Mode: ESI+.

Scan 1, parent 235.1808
m/z 86.0963  1000 "C5H12N+", 118.0651  59 "C8H8N+", 145.0760  62, 147.0916  231 "C9H11N2+", 161.1072  76 "C10H13N2+", 173.0707  101, 189.1021  90, 191.0813  386, 217.0969  384, 235.1800  196 "precursor".
Annotation: Ion C14H23N2O+, likely [M+H]+ of C14H22N2O; structure open. Class: Benzene and substituted derivatives. (p = 0.97). Retention time: 247 s.

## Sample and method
Species: Mus musculus
Acquired on: Q Exactive
Strain: C57BL/6J
Method: Q Exactive
Material: feces
Title: Hyperglycemic Gut Antibiotic Resilience
Tags: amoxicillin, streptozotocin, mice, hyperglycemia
